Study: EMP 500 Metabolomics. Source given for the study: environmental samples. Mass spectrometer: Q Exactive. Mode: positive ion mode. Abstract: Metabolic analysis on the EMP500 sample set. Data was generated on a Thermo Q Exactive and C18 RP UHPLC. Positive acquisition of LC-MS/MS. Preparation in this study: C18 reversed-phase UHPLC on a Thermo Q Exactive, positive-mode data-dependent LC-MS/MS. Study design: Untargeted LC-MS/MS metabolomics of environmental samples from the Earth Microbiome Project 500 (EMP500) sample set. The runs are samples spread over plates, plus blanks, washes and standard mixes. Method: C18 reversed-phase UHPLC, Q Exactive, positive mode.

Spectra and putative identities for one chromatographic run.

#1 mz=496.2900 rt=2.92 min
strong (>30%): 182.081 [C9H12NO3+] 252.159 [C14H22NO3+] 270.170 [C14H24NO4+] 282.168 446.253 [C25H36NO6+ loss of CH6O2] 460.269 [C26H38NO6+ loss of 2 H2O] 478.279 [C26H40NO7+ loss of H2O]
medium (5-30%): 81.070 [C6H9+] 93.070 [C7H9+] 95.085 [C7H11+] 104.071 [C4H10NO2+] 121.101 [C9H13+] 237.136 [C13H19NO3+•] 264.158 [C15H22NO3+] 300.179 428.244 [C25H34NO5+ loss of CH8O3] 461.273 496.289 [precursor]
Call: Composition C26H42NO8+; not identified further.

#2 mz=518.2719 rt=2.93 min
strong (>30%): 322.162 [C15H25NNaO5+ loss of C11H16O3] 518.272 [precursor]
medium (5-30%): 249.110 [C12H18NaO4+] 292.151 [C14H23NNaO4+]
weak (<5%): 293.153 304.151 [C15H23NNaO4+] 323.165 500.260 [C26H39NNaO7+ loss of H2O]
Call: Ion C26H41NNaO8+, likely [M+Na]+ of C26H41NO8; structure open.

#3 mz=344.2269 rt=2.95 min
strong (>30%): 89.060 [C4H9O2+ (piece *CCOCCO)] 133.086 [C6H13O3+ (piece *CCOCCOCCO)] 327.201 [C14H31O8+ loss of NH3]
medium (5-30%): 93.070 [C7H9+] 95.086 [C7H11+] 96.045 135.080 [C9H11O+] 149.097 [C10H13O+ loss of C4H21NO7] 156.012 177.111 [C8H17O4+ (piece *CCOCCOCCOCCO)]
weak (<5%): 81.070 87.044 107.086 119.086 161.097 166.123 178.123 179.106
Call: C14H30O8, seen as [M+NH4]+; assigned to heptaethylene glycol, OCCOCCOCCOCCOCCOCCOCCO. Class: Organooxygen compounds.
Structure candidates for C14H30O8 [M+NH4]+, most likely first: heptaethylene glycol, OCCOCCOCCOCCOCCOCCOCCO, p=93%; something else, p=7%

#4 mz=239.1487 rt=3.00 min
strong (>30%): 89.060 [C4H9O2+ loss of C6H14O4] 133.086 [C6H13O3+ loss of C4H10O3]
medium (5-30%): 73.029 [C3H5O2+ loss of C7H18O4] 123.080 [C8H11O+ loss of C2H12O5] 195.123 [C8H19O5+ loss of C2H4O] 239.148 [precursor]
weak (<5%): 87.044 [C4H7O2+ loss of C6H16O4] 90.063 107.070 121.101 151.097 163.075 177.112 [C8H17O4+ loss of C2H6O2]
Call: Composition C10H23O6+; not identified further. Class: Organooxygen compounds.

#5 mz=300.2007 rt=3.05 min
strong (>30%): 89.060 [C4H9O2+ (piece *CCOCCO)] 133.086 [C6H13O3+ (piece *CCOCCOCCO)] 282.169 283.174 [C12H27O7+ loss of NH3]
medium (5-30%): 87.044 [C4H7O2+] 177.112
weak (<5%): 58.066 67.009 84.069 94.946 95.086 113.036 117.070 124.032 134.090 195.123 234.146 239.149
Call: C12H26O7, seen as [M+NH4]+; assigned to Hexaethylene glycol, OCCOCCOCCOCCOCCOCCO.
Structure candidates for C12H26O7 [M+NH4]+, most likely first: Hexaethylene glycol, OCCOCCOCCOCCOCCOCCO, p=92%; something else, p=8%

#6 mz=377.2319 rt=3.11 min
strong (>30%): 81.070 [C6H9+] 93.070 [C7H9+] 105.070 [C8H9+] 107.086 [C8H11+] 111.044 [C6H7O2+] 133.101 [C10H13+] 149.096 [C10H13O+]
medium (5-30%): 69.070 [C5H9+] 79.054 [C6H7+] 91.054 [C7H7+] 95.086 [C7H11+] 119.086 [C9H11+] 121.101 [C9H13+] 131.085 [C10H11+] 135.081 [C9H11O+] 161.096 [C11H13O+] 179.107 [C11H15O2+ loss of C11H18O3] 197.117 [C11H17O3+ loss of C11H16O2]
Call: Composition C22H33O5+; not identified further.

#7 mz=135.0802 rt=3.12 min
strong (>30%): 135.080 [precursor]
medium (5-30%): 71.029 73.029 79.054 [C6H7+ loss of C3H4O] 91.054 [C7H7+ loss of C2H4O] 93.070 [C7H9+ loss of C2H2O] 107.049 [C7H7O+ loss of C2H4] 107.086 [C8H11+ loss of CO] 117.070 [C9H9+ loss of H2O]
weak (<5%): 55.018 [C3H3O+ loss of C6H8] 57.034 [C3H5O+ loss of C6H6] 73.065 86.060 91.023 105.070 [C8H9+ loss of CH2O] 115.054 116.071 118.086
Call: Composition C9H11O+; not identified further.

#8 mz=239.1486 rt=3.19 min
strong (>30%): 89.060 [C4H9O2+ loss of C6H14O4] 133.086 [C6H13O3+ loss of C4H10O3]
medium (5-30%): 73.029 [C3H5O2+ loss of C7H18O4] 195.122 [C8H19O5+ loss of C2H4O] 239.148 [precursor]
weak (<5%): 87.044 [C4H7O2+ loss of C6H16O4] 90.063 107.070 151.097 177.111 [C8H17O4+ loss of C2H6O2] 223.118
Call: Composition C10H23O6+; not identified further. Class: Organooxygen compounds. Possibly formed in the source.

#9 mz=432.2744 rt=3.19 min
strong (>30%): 414.264 [C25H36NO4+ loss of H2O] 432.274 [precursor]
medium (5-30%): 89.060 182.081 [C9H12NO3+] 264.159 [C15H22NO3+ loss of C10H16O2] 282.169 [C15H24NO4+ loss of C10H14O]
weak (<5%): 81.034 [C5H5O+] 81.070 [C6H9+] 93.070 [C7H9+] 133.086 133.101 [C10H13+] 135.080 [C9H11O+] 183.089 [C9H13NO3+•] 196.097 [C10H14NO3+] 219.099 249.109 415.209 415.266
Call: Ion formula probably C25H38NO5+.

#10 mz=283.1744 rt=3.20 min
strong (>30%): 89.060 [C4H9O2+ (piece *CCOCCO)] 133.086 [C6H13O3+ (piece *CCOCCOCCO)]
medium (5-30%): 73.029 87.044 [C4H7O2+ loss of C8H20O5] 177.112 [C8H17O4+ (piece *CCOCCOCCOCCO)] 239.148 [C10H23O6+ loss of C2H4O]
weak (<5%): 90.063 107.070 131.070 134.090 151.096 [C6H15O4+ (piece *OCCOCCOCCO)] 195.026 283.176 [precursor]
Call: C12H26O7, seen as [M+H]+. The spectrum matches Hexaethylene glycol, OCCOCCOCCOCCOCCOCCO (MSI level 2). Stereochemistry is not determined. (Organic oxygen compounds > Organooxygen compounds)

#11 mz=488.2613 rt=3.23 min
strong (>30%): 308.146 [C14H23NNaO5+ loss of C11H16O2] 488.262 [precursor]
weak (<5%): 73.029 89.060 98.096 133.086 179.107 222.074 [C9H13NNaO4+] 290.136 [C14H21NNaO4+ loss of C11H18O3] 292.115 309.149 310.125 [C13H21NNaO6+ loss of C12H18O] 470.251 [C25H37NNaO6+ loss of H2O]
Call: Ion C25H39NNaO7+, likely [M+Na]+ of C25H39NO7; structure open.

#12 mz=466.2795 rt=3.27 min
strong (>30%): 104.071 [C4H10NO2+] 132.065 [C5H10NO3+] 135.080 [C9H11O+] 182.081 [C9H12NO3+] 430.258 [C25H36NO5+ loss of 2 H2O] 448.270 [C25H38NO6+ loss of H2O] 466.283 [precursor]
medium (5-30%): 81.034 [C5H5O+] 95.085 [C7H11+] 107.049 [C7H7O+] 202.070 [C8H12NO5+] 219.099 230.104 251.125 267.120 268.155 [C14H22NO4+ loss of C11H18O3] 316.174 [C15H26NO6+ loss of C10H14O] 433.221
Call: Ion C25H40NO7+, likely [M+H]+ of C25H39NO7; structure open.

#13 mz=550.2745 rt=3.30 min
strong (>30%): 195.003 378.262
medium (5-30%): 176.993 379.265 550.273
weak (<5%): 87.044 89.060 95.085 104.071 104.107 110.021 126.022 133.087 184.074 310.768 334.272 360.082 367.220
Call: Unassigned.

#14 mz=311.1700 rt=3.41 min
strong (>30%): 73.029 [C3H5O2+] 89.060 [C4H9O2+] 133.086 [C6H13O3+ loss of C7H14O5]
medium (5-30%): 156.077 177.113 [C8H17O4+ loss of C5H10O4] 239.149 [C10H23O6+ loss of C3H4O2] 283.176 [C12H27O7+ loss of CO]
weak (<5%): 55.055 61.001 71.011 80.948 81.070 90.063 91.054 107.070 109.101 123.117 230.098
Call: Ion C13H27O8+, likely [M+H]+ of C13H26O8; structure open. Class: Carboxylic acids and derivatives.
Structure candidates for C13H26O8 [M+H]+, most likely first: O=COCCOCCOCCOCCOCCOCCO, p=58%; O=C(O)CCOCCOCCOCCOCCOCCO, p=3%; something else, p=39%

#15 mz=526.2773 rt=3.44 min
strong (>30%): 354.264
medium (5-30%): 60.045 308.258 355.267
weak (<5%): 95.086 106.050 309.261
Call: Unassigned.

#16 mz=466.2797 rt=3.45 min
strong (>30%): 132.065 [C5H10NO3+] 286.164 [C14H24NO5+ loss of C11H16O2] 448.269 [C25H38NO6+ loss of H2O] 466.280 [precursor]
medium (5-30%): 81.034 [C5H5O+] 81.070 [C6H9+] 93.070 [C7H9+] 95.085 [C7H11+] 114.055 [C5H8NO2+] 135.080 [C9H11O+] 162.076 [C6H12NO4+] 163.112 [C11H15O+] 174.076 [C7H12NO4+] 198.076 [C9H12NO4+] 200.092 [C9H14NO4+] 242.102 [C11H16NO5+] 268.154 [C14H22NO4+ loss of C11H18O3] 430.258 [C25H36NO5+ loss of 2 H2O]
Call: Composition C25H40NO7+; not identified further.

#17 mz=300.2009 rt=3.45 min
strong (>30%): 89.060 [C4H9O2+ (piece *CCOCCO)] 133.086 [C6H13O3+ (piece *CCOCCOCCO)] 283.174 [C12H27O7+ loss of NH3]
medium (5-30%): 87.044 [C4H7O2+] 177.112
weak (<5%): 88.047 91.924 107.085 134.089 146.014 282.170 284.179
Call: C12H26O7, seen as [M+NH4]+; assigned to Hexaethylene glycol, OCCOCCOCCOCCOCCOCCO. Class: Organooxygen compounds.
Structure candidates for C12H26O7 [M+NH4]+, most likely first: Hexaethylene glycol, OCCOCCOCCOCCOCCOCCO, p=94%; something else, p=6%

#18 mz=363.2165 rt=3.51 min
strong (>30%): 81.070 [C6H9+] 93.070 [C7H9+] 95.049 [C6H7O+] 95.086 [C7H11+] 107.086 [C8H11+] 135.080 [C9H11O+] 145.101 [C11H13+] 177.091 [C11H13O2+ loss of C10H18O3] 191.107 [C12H15O2+ loss of C9H16O3] 345.207 [C21H29O4+ loss of H2O] 363.215 [precursor]
medium (5-30%): 57.070 [C4H9+] 105.070 [C8H9+] 119.086 [C9H11+] 121.065 [C8H9O+] 123.044 [C7H7O2+] 131.086 [C10H11+] 149.096 [C10H13O+]
Call: Ion C21H31O5+, likely [M+H]+ of C21H30O5; structure open.

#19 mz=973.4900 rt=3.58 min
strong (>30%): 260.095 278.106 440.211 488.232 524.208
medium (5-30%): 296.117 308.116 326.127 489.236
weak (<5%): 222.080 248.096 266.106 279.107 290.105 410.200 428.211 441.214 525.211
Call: Unknown.

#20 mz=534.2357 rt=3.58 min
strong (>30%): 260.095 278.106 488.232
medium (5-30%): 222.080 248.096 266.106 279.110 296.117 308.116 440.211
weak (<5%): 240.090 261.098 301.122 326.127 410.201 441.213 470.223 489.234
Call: Not annotated.

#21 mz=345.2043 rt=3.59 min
strong (>30%): 81.034 [C5H5O+] 89.060 93.070 [C7H9+] 95.049 [C6H7O+] 95.085 [C7H11+] 133.086 133.101 [C10H13+] 135.080 [C9H11O+] 327.195 [C21H27O3+ loss of H2O] 345.204 [precursor]
medium (5-30%): 81.070 [C6H9+] 105.070 [C8H9+] 107.086 [C8H11+] 119.086 [C9H11+] 131.085 [C10H11+] 145.101 [C11H13+] 149.097 [C10H13O+ loss of C11H16O3] 161.096 [C11H13O+ loss of C10H16O3]
Call: Ion C21H29O4+, likely [M+H]+ of C21H28O4; structure open.
Structure candidates for C21H28O4 [M+H]+, most likely first: CC(=CCCC1C(=O)OC2OC21)CCC=C(C)CCCc1ccoc1 (in silico), p=10%; something else, p=90%

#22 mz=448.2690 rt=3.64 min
strong (>30%): 81.034 [C5H5O+] 252.159 [C14H22NO3+ loss of C11H16O3] 270.170 [C14H24NO4+ loss of C11H14O2] 430.259 [C25H36NO5+ loss of H2O]
medium (5-30%): 133.065 [C9H9O+] 133.101 [C10H13+] 135.080 [C9H11O+] 151.112 [C10H15O+] 161.096 [C11H13O+] 166.123 [C10H16NO+] 179.106 [C11H15O2+] 182.081 [C9H12NO3+] 234.149 [C14H20NO2+] 236.128 [C13H18NO3+] 253.163 280.154 [C15H22NO4+ loss of C10H16O2] 431.262 448.269 [precursor]
Call: Ion C25H38NO6+, likely [M+H]+ of C25H37NO6; structure open.

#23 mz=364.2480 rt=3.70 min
strong (>30%): 135.080 [C9H11O+]
medium (5-30%): 81.034 [C5H5O+] 81.070 [C6H9+] 93.070 [C7H9+] 95.086 [C7H11+] 105.070 [C8H9+] 107.049 [C7H7O+] 107.086 [C8H11+] 121.065 [C8H9O+] 121.101 [C9H13+] 133.101 [C10H13+] 136.084 145.101 [C11H13+] 149.096 [C10H13O+] 163.112 [C11H15O+] 197.117 [C11H17O3+ loss of C10H17NO] 311.200 [C21H27O2+ loss of 2 H2O + NH3] 329.211 [C21H29O3+ loss of H2O + NH3]
Call: Composition C21H34NO4+; not identified further.

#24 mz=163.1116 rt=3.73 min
strong (>30%): 95.049 [C6H7O+ loss of C5H8] 121.065 [C8H9O+ loss of C3H6] 145.101 [C11H13+ loss of H2O] 163.112 [precursor]
medium (5-30%): 79.054 [C6H7+ loss of C5H8O] 81.034 [C5H5O+ loss of C6H10] 81.070 [C6H9+ loss of C5H6O] 91.054 [C7H7+ loss of C4H8O] 93.070 [C7H9+ loss of C4H6O] 105.070 [C8H9+ loss of C3H6O] 107.049 [C7H7O+ loss of C4H8] 107.086 [C8H11+ loss of C3H4O] 117.070 [C9H9+ loss of C2H6O] 119.086 [C9H11+ loss of C2H4O] 133.101 [C10H13+ loss of CH2O] 135.081 [C9H11O+ loss of C2H4] 135.117 [C10H15+ loss of CO] 139.982
Call: Composition C11H15O+; not identified further.

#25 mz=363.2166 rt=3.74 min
strong (>30%): 135.080 [C9H11O+] 363.217 [precursor]
medium (5-30%): 81.034 [C5H5O+] 81.070 [C6H9+] 93.070 [C7H9+] 95.049 [C6H7O+] 95.086 [C7H11+] 105.070 [C8H9+] 107.085 [C8H11+] 119.086 [C9H11+] 121.065 [C8H9O+] 121.101 [C9H13+] 133.101 [C10H13+] 145.101 [C11H13+] 149.096 [C10H13O+] 163.112 [C11H15O+] 165.091 [C10H13O2+ loss of C11H18O3] 345.206 [C21H29O4+ loss of H2O]
Call: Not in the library, but it fragments like 5-[2-(furan-3-yl)ethyl]-8a-(hydroxymethyl)-5,6-dimethyl-3,4,4a,6,7,8-hexahydronaphthalene-1-carboxylic acid (CC1CCC2(CO)C(C(=O)O)=CCCC2C1(C)CCc1ccoc1) offset by +30.0106 = +CH2O. Formula C21H30O5, [M+H]+. The link is tentative.

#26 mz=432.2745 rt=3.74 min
strong (>30%): 182.081 [C9H12NO3+] 414.264 [C25H36NO4+ loss of H2O] 432.275 [precursor]
medium (5-30%): 80.050 [C5H6N+] 89.060 133.065 [C9H9O+] 133.086 135.081 [C9H11O+] 184.097 [C9H14NO3+] 252.159 [C14H22NO3+ loss of C11H16O2] 264.159 [C15H22NO3+ loss of C10H16O2] 282.169 [C15H24NO4+ loss of C10H14O]
weak (<5%): 81.033 [C5H5O+] 178.123 [C11H16NO+] 196.096 [C10H14NO3+] 236.128 [C13H18NO3+ loss of C12H20O2] 237.137 415.265
Call: Composition C25H38NO5+; not identified further.

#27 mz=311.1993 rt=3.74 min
strong (>30%): 73.029 [C3H5O2+] 89.060 311.200 [precursor]
medium (5-30%): 81.070 [C6H9+] 93.070 [C7H9+] 95.086 [C7H11+] 105.070 [C8H9+] 119.085 [C9H11+ loss of C12H16O2] 121.065 [C8H9O+ loss of C13H18O] 131.085 [C10H11+ loss of C11H16O2] 133.086 133.101 [C10H13+ loss of C11H14O2] 135.080 [C9H11O+ loss of C12H16O] 145.101 [C11H13+ loss of C10H14O2] 147.080 [C10H11O+ loss of C11H16O] 161.096 [C11H13O+ loss of C10H14O] 239.148 293.188
Call: Composition C21H27O2+; not identified further.

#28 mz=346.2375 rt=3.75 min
strong (>30%): 96.044 [C5H6NO+] 110.060 [C6H8NO+] 135.080 [C9H11O+] 150.091 [C9H12NO+ loss of C12H20O2] 328.227 [C21H30NO2+ loss of H2O]
medium (5-30%): 81.034 [C5H5O+] 81.070 [C6H9+] 93.070 [C7H9+] 95.049 [C6H7O+] 95.085 [C7H11+] 107.085 [C8H11+] 133.101 [C10H13+] 145.101 [C11H13+] 163.112 [C11H15O+ loss of C10H17NO2] 166.123 [C10H16NO+ loss of C11H16O2] 178.122 [C11H16NO+ loss of C10H16O2] 196.133 [C11H18NO2+ loss of C10H14O] 300.231 [C20H30NO+ loss of CH2O2]
Call: Composition C21H32NO3+; not identified further.

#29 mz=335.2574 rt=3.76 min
strong (>30%): 81.070 [C6H9+] 95.085 [C7H11+] 135.080 [C9H11O+] 163.112 [C11H15O+ loss of C10H20O2] 335.258 [precursor]
medium (5-30%): 67.055 [C5H7+] 93.070 [C7H9+] 107.085 [C8H11+] 109.101 [C8H13+] 121.064 [C8H9O+] 121.101 [C9H13+] 133.101 [C10H13+] 135.117 [C10H15+] 136.052 [C8H8O2+•] 145.101 [C11H13+ loss of C10H22O3] 149.096 [C10H13O+ loss of C11H22O2] 173.132 [C13H17+ loss of C8H18O3] 317.247 [C21H33O2+ loss of H2O]
Call: Composition C21H35O3+; not identified further.
